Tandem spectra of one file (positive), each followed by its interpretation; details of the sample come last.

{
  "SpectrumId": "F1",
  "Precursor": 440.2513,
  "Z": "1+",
  "peaks": [[102.0551, 40], [110.0716, 102, "C5H8N3+"], [116.0709, 155, "C5H10NO2+"], [120.0810, 46, "C8H10N+"], [126.0551, 52, "C6H8NO2+"], [129.1026, 100, "C6H13N2O+"], [136.0762, 70, "C8H10NO+"], [156.0773, 94, "C6H10N3O2+"], [166.0866, 49, "C9H12NO2+"], [169.1339, 37], [173.0924, 61, "C7H13N2O3+"], [182.0816, 87, "C9H12NO3+"], [183.1496, 261, "C10H19N2O+"], [184.1082, 36], [195.0768, 193, "C9H11N2O3+"], [196.0607, 99], [211.1446, 279, "C11H19N2O2+"], [212.1035, 1000, "C9H14N3O3+"], [213.0873, 218, "C9H13N2O4+"], [213.1067, 42], [213.1237, 57, "C10H17N2O3+"], [215.1398, 64, "C10H19N2O3+"], [227.1031, 78, "C10H15N2O4+"], [230.1141, 181, "C9H16N3O4+"], [244.1661, 51, "C11H22N3O3+"], [256.0935, 50, "C10H14N3O5+"], [297.1087, 36], [307.1774, 50, "C15H23N4O3+"], [308.1600, 63, "C15H22N3O4+"], [310.1404, 133, "C14H20N3O5+"], [325.1881, 218, "C15H25N4O4+"], [327.1670, 757, "C14H23N4O5+"], [328.1706, 55], [343.1987, 86, "C15H27N4O5+ loss of C5H7NO"], [423.2247, 42, "C20H31N4O6+ loss of NH3"], [440.2516, 442, "C20H34N5O6+ (precursor)"]]
}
Likely formula C20H33N5O6 ([M+H]+, ion C20H34N5O6+). Retention 1.6 min.
Chance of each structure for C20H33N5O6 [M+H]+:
  CCC(C)C(N)C(=O)N1CCCC1C(=O)NC(CC(N)=O)C(=O)N1CCCC1C(=O)O (in silico) (0.07)
  CC(C)CC(N)C(=O)N1CCCC1C(=O)NC(CC(N)=O)C(=O)N1CCCC1C(=O)O (in silico) (0.05)
  something else (0.88)

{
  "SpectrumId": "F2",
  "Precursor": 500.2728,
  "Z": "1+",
  "peaks": [[102.0552, 50, "C4H8NO2+"], [110.0715, 108, "C5H8N3+"], [116.0709, 38], [129.1026, 729, "C6H13N2O+"], [148.0607, 60, "C5H10NO4+"], [155.0818, 124, "C7H11N2O2+"], [157.0976, 36], [169.1340, 332, "C9H17N2O+"], [183.1497, 183, "C10H19N2O+"], [191.0667, 42, "C6H11N2O5+"], [197.1289, 473, "C10H17N2O2+"], [211.1447, 377, "C11H19N2O2+"], [215.1397, 47, "C10H19N2O3+"], [226.1557, 63, "C11H20N3O2+"], [229.1190, 63, "C10H17N2O4+"], [229.1553, 80, "C11H21N2O3+"], [230.1140, 42, "C9H16N3O4+"], [231.0986, 50, "C9H15N2O5+"], [240.1350, 47, "C11H18N3O3+"], [247.1298, 77, "C10H19N2O5+"], [251.1031, 46, "C12H15N2O4+"], [254.1505, 379, "C12H20N3O3+"], [260.1974, 60, "C12H26N3O3+"], [272.1609, 41, "C12H22N3O4+"], [304.1512, 71, "C12H22N3O6+"], [310.2126, 84, "C16H28N3O3+"], [325.2245, 199, "C16H29N4O3+"], [326.1717, 213, "C15H24N3O5+"], [353.2194, 139, "C17H29N4O4+"], [383.1936, 47, "C17H27N4O6+"], [387.1882, 79, "C16H27N4O7+"], [401.2042, 1000, "C17H29N4O7+ loss of C5H9NO"], [402.2073, 119], [425.2408, 70], [482.2627, 60, "C22H36N5O7+ loss of H2O"], [500.2739, 653, "C22H38N5O8+ (precursor)"]]
}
Likely formula C22H37N5O8 ([M+H]+, ion C22H38N5O8+). Retention 1.6 min.

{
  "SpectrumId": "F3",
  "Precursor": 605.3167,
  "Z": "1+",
  "peaks": [[102.0552, 25], [129.1026, 1000, "C6H13N2O+"], [130.0503, 61, "C5H8NO3+"], [130.1060, 28], [147.1133, 44, "C6H15N2O2+"], [156.0771, 21], [195.0770, 63, "C9H11N2O3+"], [199.0719, 30], [209.0925, 35], [213.0877, 96], [217.0826, 83], [226.1193, 257, "C10H16N3O3+"], [229.1557, 26], [230.1144, 38], [231.0981, 23], [243.1716, 34], [244.1300, 197, "C10H18N3O4+"], [245.0773, 36], [260.1976, 244, "C12H26N3O3+"], [282.1094, 41, "C12H16N3O5+"], [310.1041, 72, "C13H16N3O6+"], [327.1673, 113, "C14H23N4O5+"], [328.1149, 96, "C13H18N3O7+"], [345.1772, 57], [346.1262, 27], [375.2246, 70, "C16H31N4O6+"], [420.1892, 43], [438.1991, 54], [456.2098, 40, "C19H30N5O8+"], [474.2216, 21], [476.2732, 31], [492.2324, 83], [569.2951, 44, "C25H41N6O9+ loss of 2 H2O"], [587.3058, 102, "C25H43N6O10+ loss of H2O"], [588.3105, 25], [605.3161, 334, "C25H45N6O11+ (precursor)"]]
}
Likely formula C25H44N6O11 ([M+H]+, ion C25H45N6O11+). Retention 1.7 min.

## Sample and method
Organism: Streptomyces sp.
Instrument: Q Exactive
Study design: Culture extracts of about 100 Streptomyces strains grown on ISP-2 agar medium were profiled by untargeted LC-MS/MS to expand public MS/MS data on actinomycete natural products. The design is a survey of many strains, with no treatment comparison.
Time: 14 days
Material: culture extract
Extract: methanol
Medium: ISP-2 agar
Method: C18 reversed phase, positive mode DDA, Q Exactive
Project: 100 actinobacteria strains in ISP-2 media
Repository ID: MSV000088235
